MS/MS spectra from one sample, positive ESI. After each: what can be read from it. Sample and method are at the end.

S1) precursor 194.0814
strong (>30%): 76.040 [C2H6NO2+] 91.054 [C7H7+] 105.034 [C7H5O+] 119.049 [C8H7O+] 133.065 [C9H9O+] 133.101 135.044 [C8H7O2+] 162.055 [C9H8NO2+] 177.055 [C10H9O3+] 194.081 [C10H12NO3+ precursor]
Ion C10H12NO3+, likely [M+H]+ of C10H11NO3; structure open. Elutes at 4.6 min.

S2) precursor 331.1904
strong (>30%): 193.086 [C11H13O3+] 331.190 [C20H27O4+ precursor]
medium (5-30%): 133.065 [C9H9O+] 161.060 [C10H9O2+] 205.086 [C12H13O3+] 233.117 [C14H17O3+] 299.164 [C19H23O3+]
weak (<5%): 109.101 [C8H13+] 163.076 194.089
Ion formula C20H27O4+; adduct and structure open. Elutes at 5.1 min.

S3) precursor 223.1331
strong (>30%): 223.133 [C13H19O3+ precursor]
medium (5-30%): 57.070 [C4H9+] 135.044 [C8H7O2+] 153.055 [C8H9O3+] 157.070 167.071 [C9H11O3+]
weak (<5%): 123.044 [C7H7O2+] 155.975 166.075 191.107 [C12H15O2+]
Ion formula C13H19O3+; adduct and structure open. Elutes at 5.1 min.

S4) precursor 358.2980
strong (>30%): 85.029 [C4H5O2+] 358.296 [C20H40NO4+ precursor]
medium (5-30%): 60.081 [C3H10N+] 99.044 [C5H7O2+] 197.190 [C13H25O+] 299.222 [C17H31O4+]
weak (<5%): 71.086 [C5H11+] 81.070 95.086 [C7H11+] 144.103
Ion formula C20H40NO4+; adduct and structure open. Elutes at 4.9 min.

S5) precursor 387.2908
strong (>30%): 369.279 [C25H37O2+]
medium (5-30%): 95.086 [C7H11+] 115.075 [C6H11O2+] 145.101 [C11H13+] 159.118 [C12H15+] 199.149 [C15H19+] 213.164 [C16H21+] 227.143 [C16H19O+] 319.242 [C24H31+] 337.253 [C24H33O+]
Ion formula C25H39O3+; adduct and structure open. Elutes at 4.9 min.

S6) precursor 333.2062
strong (>30%): 165.091 [C10H13O2+]
medium (5-30%): 97.101 [C7H13+] 149.096 [C10H13O+] 177.091 [C11H13O2+] 189.091 [C12H13O2+] 203.107 [C13H15O2+] 205.123 [C13H17O2+] 283.169 [C19H23O2+] 301.180 [C19H25O3+] 333.206 [C20H29O4+ precursor]
Ion C20H29O4+, likely [M+H]+ of C20H28O4; structure open. Elutes at 5.0 min.

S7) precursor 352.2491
strong (>30%): 149.096 [C10H13O+] 187.112 [C13H15O+] 317.211 [C20H29O3+]
medium (5-30%): 71.086 [C5H11+] 89.060 97.101 [C7H13+] 133.086 147.081 [C10H11O+] 195.123 285.185 [C19H25O2+]
Ion C20H34NO4+, likely [M+NH4]+ of C20H30O4; structure open. Elutes at 5.1 min.

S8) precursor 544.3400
strong (>30%): 104.107 [C5H14NO+] 184.074 [C5H15NO4P+]
medium (5-30%): 60.081 [C3H10N+] 86.097 [C5H12N+] 125.000 [C2H6O4P+] 544.342 [C28H51NO7P+ precursor]
weak (<5%): 526.329 [C28H49NO6P+]
Lipid: LPC 20:4 (C28H50NO7P, [M+H]+). Elutes at 5.0 min.

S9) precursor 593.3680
strong (>30%): 97.065 [C6H9O+] 399.326 [C27H43O2+] 417.337 [C27H45O3+]
medium (5-30%): 81.070 [C6H9+] 95.086 [C7H11+] 141.019 [C6H5O4+] 177.128 [C12H17O+] 381.316 [C27H41O+] 454.265 472.275
Ion C33H53O9+, likely [M+H]+ of C33H52O9; structure open. Likely class: Steroids and steroid derivatives. Elutes at 4.7 min.

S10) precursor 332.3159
strong (>30%): 332.316 [C19H42NO3+ precursor]
medium (5-30%): 56.050 [C3H6N+] 58.066 [C3H8N+] 74.060 [C3H8NO+] 91.054 [C7H7+] 122.081 [C4H12NO3+] 133.101 [C10H13+] 165.091 169.123 [C10H17O2+] 284.295 [C18H38NO+]
Tentative composition C19H42NO3+. Elutes at 5.1 min.

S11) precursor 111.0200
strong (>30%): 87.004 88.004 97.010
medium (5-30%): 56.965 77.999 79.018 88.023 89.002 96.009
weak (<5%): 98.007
No confident match or formula. Elutes at 4.8 min.

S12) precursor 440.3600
strong (>30%): 59.050 [C3H7O+] 71.086 [C5H11+] 85.101 [C6H13+] 87.044 [C4H7O2+] 89.060 [C4H9O2+] 133.086 [C6H13O3+]
medium (5-30%): 57.070 [C4H9+] 177.112 [C8H17O4+] 283.176 [C12H27O7+] 423.332 [C22H47O7+]
Ion C22H50NO7+, likely [M+NH4]+ of C22H46O7; structure open. Likely class: Organooxygen compounds. Elutes at 5.1 min.
Ranked candidates for C22H46O7 [M+NH4]+: 0.44 CCCCCCCCCCOCCOCCOCCOCCOCCOCCO; 0.07 CC(C)CCCCCCCOCCOCCOCCOCCOCCOCCO; 0.49 something else

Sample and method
Organism or sample type: Homo sapiens
Acquired on: Q Exactive
Preparation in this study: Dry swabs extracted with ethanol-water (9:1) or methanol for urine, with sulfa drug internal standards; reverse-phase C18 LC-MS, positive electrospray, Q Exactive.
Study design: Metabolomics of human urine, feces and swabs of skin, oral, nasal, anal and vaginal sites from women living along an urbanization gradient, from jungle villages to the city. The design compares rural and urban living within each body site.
This injection: clinical group: healthy; method: C18 positive ESI, Q Exactive; extract: methanol; material: urine
Study: Amerindians UrbanizationGradient
